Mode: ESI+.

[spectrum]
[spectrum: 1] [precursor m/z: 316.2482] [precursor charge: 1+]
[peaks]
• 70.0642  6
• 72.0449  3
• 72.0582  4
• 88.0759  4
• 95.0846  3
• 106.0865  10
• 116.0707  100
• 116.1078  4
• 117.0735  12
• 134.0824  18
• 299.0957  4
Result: Composition C17H34NO4+; not identified further. Likely class: Fatty Acyls. Retention 1132 s.
Peak formulas, by exact mass: 70.0642 C4H8N+; 106.0865 C4H12NO2+; 116.0707 C5H10NO2+

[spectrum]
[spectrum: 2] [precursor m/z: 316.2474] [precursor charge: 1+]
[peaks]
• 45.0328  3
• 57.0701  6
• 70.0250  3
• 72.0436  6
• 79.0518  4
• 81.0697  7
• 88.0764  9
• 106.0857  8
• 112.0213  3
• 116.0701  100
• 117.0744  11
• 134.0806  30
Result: Composition C17H34NO4+; not identified further. Likely class: Fatty Acyls. Retention 1133 s.
Peak formulas, by exact mass: 57.0701 C4H9+; 72.0436 C3H6NO+; 81.0697 C6H9+; 88.0764 C4H10NO+; 106.0857 C4H12NO2+; 116.0701 C5H10NO2+; 134.0806 C5H12NO3+

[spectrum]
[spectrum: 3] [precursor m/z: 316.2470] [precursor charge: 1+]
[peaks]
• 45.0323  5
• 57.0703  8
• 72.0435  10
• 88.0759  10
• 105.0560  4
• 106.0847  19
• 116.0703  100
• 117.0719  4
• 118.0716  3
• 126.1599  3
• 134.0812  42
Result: Composition C17H34NO4+; not identified further. Likely class: Fatty Acyls. Retention 1134 s.
Peak formulas, by exact mass: 57.0703 C4H9+; 72.0435 C3H6NO+; 88.0759 C4H10NO+; 116.0703 C5H10NO2+; 134.0812 C5H12NO3+

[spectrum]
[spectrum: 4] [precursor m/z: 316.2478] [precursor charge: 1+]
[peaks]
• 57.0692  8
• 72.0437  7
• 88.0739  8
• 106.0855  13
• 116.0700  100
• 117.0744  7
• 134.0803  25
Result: Composition C17H34NO4+; not identified further. Retention 1135 s.
Peak formulas, by exact mass: 57.0692 C4H9+; 72.0437 C3H6NO+; 106.0855 C4H12NO2+; 116.0700 C5H10NO2+; 134.0803 C5H12NO3+

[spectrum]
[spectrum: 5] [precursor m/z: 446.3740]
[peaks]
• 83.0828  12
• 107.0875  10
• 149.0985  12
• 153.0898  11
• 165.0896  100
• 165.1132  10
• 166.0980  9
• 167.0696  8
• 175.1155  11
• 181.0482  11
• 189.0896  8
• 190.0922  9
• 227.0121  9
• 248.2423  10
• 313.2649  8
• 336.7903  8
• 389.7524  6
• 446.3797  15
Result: No confident match or formula. Retention 1152 s.

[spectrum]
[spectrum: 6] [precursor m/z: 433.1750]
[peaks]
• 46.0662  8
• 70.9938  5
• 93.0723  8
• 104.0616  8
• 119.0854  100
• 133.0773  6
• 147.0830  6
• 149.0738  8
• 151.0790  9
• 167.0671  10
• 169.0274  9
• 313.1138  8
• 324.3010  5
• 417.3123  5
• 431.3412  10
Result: Not annotated. Retention 1185 s.

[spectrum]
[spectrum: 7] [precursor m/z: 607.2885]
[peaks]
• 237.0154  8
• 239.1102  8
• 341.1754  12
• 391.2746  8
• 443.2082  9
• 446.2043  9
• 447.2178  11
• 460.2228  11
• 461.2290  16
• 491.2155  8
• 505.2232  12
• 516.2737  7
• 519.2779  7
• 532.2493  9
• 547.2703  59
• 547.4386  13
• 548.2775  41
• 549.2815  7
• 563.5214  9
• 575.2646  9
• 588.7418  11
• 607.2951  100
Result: Not annotated. Retention 1213 s.

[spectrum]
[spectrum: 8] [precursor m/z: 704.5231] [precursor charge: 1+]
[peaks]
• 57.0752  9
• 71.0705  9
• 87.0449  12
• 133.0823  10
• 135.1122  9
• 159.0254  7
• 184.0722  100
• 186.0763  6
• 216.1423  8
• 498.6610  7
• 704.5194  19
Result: phosphatidylcholine; PC 30:1; C38H74NO8P; [M+H]+. Only the total of carbons and double bonds is known. Retention 1334 s.
Peak formulas, by exact mass: 184.0722 C5H15NO4P+; 704.5194 precursor

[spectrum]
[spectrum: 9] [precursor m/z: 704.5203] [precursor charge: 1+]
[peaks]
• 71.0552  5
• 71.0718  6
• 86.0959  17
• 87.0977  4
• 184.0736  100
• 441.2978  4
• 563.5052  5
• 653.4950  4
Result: Composition C38H75NO8P+; not identified further. Likely class: Glycerophospholipids. Retention 1338 s.
Peak formulas, by exact mass: 86.0959 C5H12N+; 184.0736 C5H15NO4P+; 441.2978 C21H46O7P+

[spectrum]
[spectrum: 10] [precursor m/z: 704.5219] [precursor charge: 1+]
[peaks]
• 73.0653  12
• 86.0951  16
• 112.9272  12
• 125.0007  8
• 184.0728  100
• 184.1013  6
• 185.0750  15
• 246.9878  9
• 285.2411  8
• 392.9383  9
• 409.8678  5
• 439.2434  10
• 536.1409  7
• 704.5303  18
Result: Lipid: PC 30:1 (C38H74NO8P, [M+H]+). Retention 1339 s.
Peak formulas, by exact mass: 73.0653 C4H9O+; 184.0728 C5H15NO4P+; 285.2411 C17H33O3+; 439.2434 C20H40O8P+

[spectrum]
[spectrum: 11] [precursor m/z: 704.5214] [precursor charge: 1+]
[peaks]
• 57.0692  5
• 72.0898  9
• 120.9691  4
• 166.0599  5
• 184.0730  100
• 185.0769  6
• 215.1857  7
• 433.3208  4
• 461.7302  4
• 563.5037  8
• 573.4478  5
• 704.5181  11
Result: Composition C38H75NO8P+; not identified further. Likely class: Glycerophospholipids. Retention 1342 s.
Peak formulas, by exact mass: 57.0692 C4H9+; 120.9691 C2H2O4P+; 184.0730 C5H15NO4P+; 563.5037 C36H67O4+; 573.4478 C36H61O5+; 704.5181 precursor

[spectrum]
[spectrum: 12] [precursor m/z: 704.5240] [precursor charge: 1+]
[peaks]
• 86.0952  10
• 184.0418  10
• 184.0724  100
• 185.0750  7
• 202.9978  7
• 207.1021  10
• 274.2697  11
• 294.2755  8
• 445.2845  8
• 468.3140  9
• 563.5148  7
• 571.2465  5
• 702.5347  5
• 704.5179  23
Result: PC 30:1, C38H74NO8P, [M+H]+; phosphatidylcholine by its class-specific fragments. Sum composition; the individual chains are not resolved. Retention 1342 s.
Peak formulas, by exact mass: 184.0724 C5H15NO4P+; 207.1021 C12H15O3+; 563.5148 C33H72O4P+; 704.5179 precursor

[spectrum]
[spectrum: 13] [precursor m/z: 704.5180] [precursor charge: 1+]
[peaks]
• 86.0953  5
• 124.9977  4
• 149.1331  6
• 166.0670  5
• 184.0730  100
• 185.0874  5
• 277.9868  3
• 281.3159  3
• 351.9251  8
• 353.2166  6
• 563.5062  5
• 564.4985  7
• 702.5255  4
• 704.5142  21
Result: PC 30:1, C38H74NO8P, [M+H]+; phosphatidylcholine by its class-specific fragments. Retention 1345 s.
Peak formulas, by exact mass: 86.0953 C5H12N+; 149.1331 C11H17+; 184.0730 C5H15NO4P+; 564.4985 C35H66NO4+; 704.5142 precursor

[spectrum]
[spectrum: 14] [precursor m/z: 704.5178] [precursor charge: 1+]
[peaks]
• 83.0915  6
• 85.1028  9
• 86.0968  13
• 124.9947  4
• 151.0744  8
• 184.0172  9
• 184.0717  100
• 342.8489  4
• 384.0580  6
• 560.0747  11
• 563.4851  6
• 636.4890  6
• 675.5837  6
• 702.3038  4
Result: Fragments are those of a phosphatidylcholine. Mass fits PC 30:1, C38H74NO8P, as [M+H]+. Retention 1347 s.
Peak formulas, by exact mass: 86.0968 C5H12N+; 151.0744 C9H11O2+; 184.0717 C9H12O4+•

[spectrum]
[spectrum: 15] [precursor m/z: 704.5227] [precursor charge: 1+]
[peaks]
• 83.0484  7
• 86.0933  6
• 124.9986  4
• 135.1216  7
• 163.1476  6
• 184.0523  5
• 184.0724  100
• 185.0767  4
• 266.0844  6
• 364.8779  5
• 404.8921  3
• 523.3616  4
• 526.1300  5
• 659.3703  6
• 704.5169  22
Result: [M+H]+ of PC 30:1, C38H74NO8P (rule-based lipid annotation). Retention 1362 s.
Peak formulas, by exact mass: 83.0484 C5H7O+; 124.9986 C2H6O4P+; 163.1476 C12H19+; 184.0724 C5H15NO4P+; 704.5169 precursor

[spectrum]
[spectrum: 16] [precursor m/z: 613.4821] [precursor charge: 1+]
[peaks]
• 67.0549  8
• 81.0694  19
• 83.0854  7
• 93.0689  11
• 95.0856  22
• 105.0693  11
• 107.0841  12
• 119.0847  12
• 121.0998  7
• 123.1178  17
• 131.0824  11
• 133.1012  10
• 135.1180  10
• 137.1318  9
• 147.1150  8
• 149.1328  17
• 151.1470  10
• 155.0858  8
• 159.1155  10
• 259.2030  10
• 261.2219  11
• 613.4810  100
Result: Likely formula C39H64O5 ([M+H]+, ion C39H65O5+). Likely class: Glycerolipids. Retention 1366 s.
Peak formulas, by exact mass: 67.0549 C5H7+; 81.0694 C6H9+; 83.0854 C6H11+; 93.0689 C7H9+; 95.0856 C7H11+; 105.0693 C8H9+; 119.0847 C9H11+; 133.1012 C10H13+; 137.1318 C10H17+; 149.1328 C11H17+; 151.1470 C11H19+; 155.0858 C12H11+; 159.1155 C12H15+; 261.2219 C18H29O+; 613.4810 precursor

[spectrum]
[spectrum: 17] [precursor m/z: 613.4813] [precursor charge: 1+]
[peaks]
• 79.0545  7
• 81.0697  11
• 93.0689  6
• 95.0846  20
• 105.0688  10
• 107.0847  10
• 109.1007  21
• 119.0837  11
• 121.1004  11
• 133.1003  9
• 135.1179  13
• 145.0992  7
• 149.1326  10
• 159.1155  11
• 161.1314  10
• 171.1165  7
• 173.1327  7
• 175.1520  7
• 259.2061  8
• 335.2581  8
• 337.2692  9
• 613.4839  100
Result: Likely formula C39H64O5 ([M+H]+, ion C39H65O5+). Likely class: Glycerolipids. Retention 1372 s.
Peak formulas, by exact mass: 79.0545 C6H7+; 81.0697 C6H9+; 93.0689 C7H9+; 95.0846 C7H11+; 105.0688 C8H9+; 107.0847 C8H11+; 109.1007 C8H13+; 121.1004 C9H13+; 133.1003 C10H13+; 149.1326 C11H17+; 159.1155 C12H15+; 161.1314 C12H17+; 171.1165 C13H15+; 173.1327 C13H17+; 259.2061 C18H27O+; 335.2581 C21H35O3+; 613.4839 precursor

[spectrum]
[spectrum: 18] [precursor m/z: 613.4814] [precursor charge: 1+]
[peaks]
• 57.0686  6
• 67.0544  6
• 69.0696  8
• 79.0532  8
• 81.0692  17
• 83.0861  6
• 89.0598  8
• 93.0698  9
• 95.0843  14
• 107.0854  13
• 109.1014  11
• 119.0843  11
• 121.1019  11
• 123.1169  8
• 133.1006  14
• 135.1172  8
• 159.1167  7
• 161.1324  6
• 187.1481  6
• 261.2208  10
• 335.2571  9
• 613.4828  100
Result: Likely formula C39H64O5 ([M+H]+, ion C39H65O5+). Likely class: Glycerolipids. Retention 1373 s.
Peak formulas, by exact mass: 67.0544 C5H7+; 69.0696 C5H9+; 79.0532 C6H7+; 81.0692 C6H9+; 83.0861 C6H11+; 93.0698 C7H9+; 95.0843 C7H11+; 107.0854 C8H11+; 109.1014 C8H13+; 119.0843 C9H11+; 121.1019 C9H13+; 123.1169 C9H15+; 133.1006 C10H13+; 135.1172 C10H15+; 159.1167 C12H15+; 161.1324 C12H17+; 187.1481 C14H19+; 261.2208 C18H29O+; 335.2571 C21H35O3+; 613.4828 precursor

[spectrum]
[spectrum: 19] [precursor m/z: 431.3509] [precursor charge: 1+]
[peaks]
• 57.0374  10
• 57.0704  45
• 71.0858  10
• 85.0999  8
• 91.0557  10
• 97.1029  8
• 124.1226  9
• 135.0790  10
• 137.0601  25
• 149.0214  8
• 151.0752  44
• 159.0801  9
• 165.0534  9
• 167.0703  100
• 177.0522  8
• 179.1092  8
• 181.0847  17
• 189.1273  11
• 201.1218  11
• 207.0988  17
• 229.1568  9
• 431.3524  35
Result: Composition C28H47O3+; not identified further. Retention 1373 s.
Peak formulas, by exact mass: 57.0704 C4H9+; 71.0858 C5H11+; 137.0601 C8H9O2+; 151.0752 C9H11O2+; 159.0801 C11H11O+; 165.0534 C9H9O3+; 167.0703 C9H11O3+; 181.0847 C10H13O3+; 189.1273 C13H17O+; 431.3524 precursor

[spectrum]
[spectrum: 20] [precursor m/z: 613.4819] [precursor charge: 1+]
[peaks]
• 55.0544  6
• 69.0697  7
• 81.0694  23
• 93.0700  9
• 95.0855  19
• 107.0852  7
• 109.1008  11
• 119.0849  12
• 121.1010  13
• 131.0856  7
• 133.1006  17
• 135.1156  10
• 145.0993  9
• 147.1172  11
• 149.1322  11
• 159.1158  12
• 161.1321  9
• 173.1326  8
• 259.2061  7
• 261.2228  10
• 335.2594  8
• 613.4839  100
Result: Likely formula C39H64O5 ([M+H]+, ion C39H65O5+). Likely class: Glycerolipids. Retention 1379 s.
Peak formulas, by exact mass: 55.0544 C4H7+; 69.0697 C5H9+; 81.0694 C6H9+; 93.0700 C7H9+; 95.0855 C7H11+; 107.0852 C8H11+; 109.1008 C8H13+; 119.0849 C9H11+; 121.1010 C9H13+; 131.0856 C10H11+; 133.1006 C10H13+; 135.1156 C10H15+; 147.1172 C11H15+; 149.1322 C11H17+; 159.1158 C12H15+; 161.1321 C12H17+; 173.1326 C13H17+; 259.2061 C18H27O+; 613.4839 precursor

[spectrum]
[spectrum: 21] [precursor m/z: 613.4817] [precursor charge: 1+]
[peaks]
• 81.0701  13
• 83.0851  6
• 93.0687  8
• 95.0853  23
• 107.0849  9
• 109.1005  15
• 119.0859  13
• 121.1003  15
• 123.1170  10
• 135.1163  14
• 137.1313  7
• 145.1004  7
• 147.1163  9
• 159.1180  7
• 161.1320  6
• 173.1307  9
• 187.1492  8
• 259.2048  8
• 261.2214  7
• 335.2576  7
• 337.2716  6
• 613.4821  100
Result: Likely formula C39H64O5 ([M+H]+, ion C39H65O5+). Likely class: Glycerolipids. Retention 1380 s.
Peak formulas, by exact mass: 81.0701 C6H9+; 83.0851 C6H11+; 93.0687 C7H9+; 95.0853 C7H11+; 107.0849 C8H11+; 109.1005 C8H13+; 119.0859 C9H11+; 121.1003 C9H13+; 123.1170 C9H15+; 135.1163 C10H15+; 137.1313 C10H17+; 145.1004 C11H13+; 147.1163 C11H15+; 161.1320 C12H17+; 259.2048 C18H27O+; 261.2214 C18H29O+; 335.2576 C21H35O3+; 337.2716 C21H37O3+; 613.4821 precursor

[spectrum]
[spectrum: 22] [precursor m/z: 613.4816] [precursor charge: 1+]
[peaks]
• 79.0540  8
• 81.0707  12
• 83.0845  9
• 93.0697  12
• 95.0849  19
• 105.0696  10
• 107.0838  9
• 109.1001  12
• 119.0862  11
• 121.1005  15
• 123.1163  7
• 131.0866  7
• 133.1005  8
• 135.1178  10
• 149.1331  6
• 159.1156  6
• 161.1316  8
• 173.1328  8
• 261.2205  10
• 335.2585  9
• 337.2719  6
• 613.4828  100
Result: Likely formula C39H64O5 ([M+H]+, ion C39H65O5+). Likely class: Glycerolipids. Retention 1380 s.
Peak formulas, by exact mass: 79.0540 C6H7+; 83.0845 C6H11+; 93.0697 C7H9+; 95.0849 C7H11+; 105.0696 C8H9+; 109.1001 C8H13+; 119.0862 C9H11+; 121.1005 C9H13+; 123.1163 C9H15+; 133.1005 C10H13+; 149.1331 C11H17+; 159.1156 C12H15+; 161.1316 C12H17+; 173.1328 C13H17+; 261.2205 C18H29O+; 335.2585 C21H35O3+; 337.2719 C21H37O3+; 613.4828 precursor

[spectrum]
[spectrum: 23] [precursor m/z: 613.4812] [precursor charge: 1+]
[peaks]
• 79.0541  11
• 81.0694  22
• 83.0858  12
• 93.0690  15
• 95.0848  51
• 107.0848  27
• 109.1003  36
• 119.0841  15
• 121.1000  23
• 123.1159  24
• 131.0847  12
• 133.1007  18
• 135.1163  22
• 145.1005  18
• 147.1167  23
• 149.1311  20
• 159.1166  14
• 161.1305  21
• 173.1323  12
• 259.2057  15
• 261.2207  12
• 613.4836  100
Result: Likely formula C39H64O5 ([M+H]+, ion C39H65O5+). Likely class: Glycerolipids. Retention 1388 s.
Peak formulas, by exact mass: 79.0541 C6H7+; 81.0694 C6H9+; 83.0858 C6H11+; 93.0690 C7H9+; 95.0848 C7H11+; 107.0848 C8H11+; 109.1003 C8H13+; 121.1000 C9H13+; 123.1159 C9H15+; 131.0847 C10H11+; 133.1007 C10H13+; 135.1163 C10H15+; 145.1005 C11H13+; 147.1167 C11H15+; 159.1166 C12H15+; 173.1323 C13H17+; 259.2057 C18H27O+; 261.2207 C18H29O+; 613.4836 precursor

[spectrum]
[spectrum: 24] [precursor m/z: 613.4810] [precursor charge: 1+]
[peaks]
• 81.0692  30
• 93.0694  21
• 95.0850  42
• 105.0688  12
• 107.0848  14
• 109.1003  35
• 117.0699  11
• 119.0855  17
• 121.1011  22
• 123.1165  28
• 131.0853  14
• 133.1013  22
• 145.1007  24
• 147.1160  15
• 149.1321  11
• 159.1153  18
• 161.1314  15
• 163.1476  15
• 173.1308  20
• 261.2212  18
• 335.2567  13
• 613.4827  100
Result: Likely formula C39H64O5 ([M+H]+, ion C39H65O5+). Likely class: Glycerolipids. Retention 1388 s.
Peak formulas, by exact mass: 81.0692 C6H9+; 93.0694 C7H9+; 95.0850 C7H11+; 105.0688 C8H9+; 107.0848 C8H11+; 109.1003 C8H13+; 117.0699 C9H9+; 119.0855 C9H11+; 121.1011 C9H13+; 123.1165 C9H15+; 131.0853 C10H11+; 133.1013 C10H13+; 145.1007 C11H13+; 147.1160 C11H15+; 149.1321 C11H17+; 161.1314 C12H17+; 163.1476 C12H19+; 261.2212 C18H29O+; 335.2567 C21H35O3+; 613.4827 precursor

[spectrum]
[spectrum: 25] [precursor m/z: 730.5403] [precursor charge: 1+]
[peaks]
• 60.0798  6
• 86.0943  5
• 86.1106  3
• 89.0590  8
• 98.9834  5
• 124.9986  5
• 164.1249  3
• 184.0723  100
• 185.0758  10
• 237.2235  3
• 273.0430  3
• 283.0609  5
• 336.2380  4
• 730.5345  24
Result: Composition C40H77NO8P+; not identified further. Likely class: Glycerophospholipids. Retention 1391 s.
Peak formulas, by exact mass: 60.0798 C3H10N+; 98.9834 H4O4P+; 124.9986 C2H6O4P+; 184.0723 C5H15NO4P+; 730.5345 precursor

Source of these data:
Species: Nepenthes x ventrata
Mass spectrometer: Bruker Daltonics maXis series
Treatment: fed Drosophila melanogaster
Time: 72 h
Material: pitcher tissue
Extract: polar (methanol buffer)
Method: concentrated injection, positive mode
Title: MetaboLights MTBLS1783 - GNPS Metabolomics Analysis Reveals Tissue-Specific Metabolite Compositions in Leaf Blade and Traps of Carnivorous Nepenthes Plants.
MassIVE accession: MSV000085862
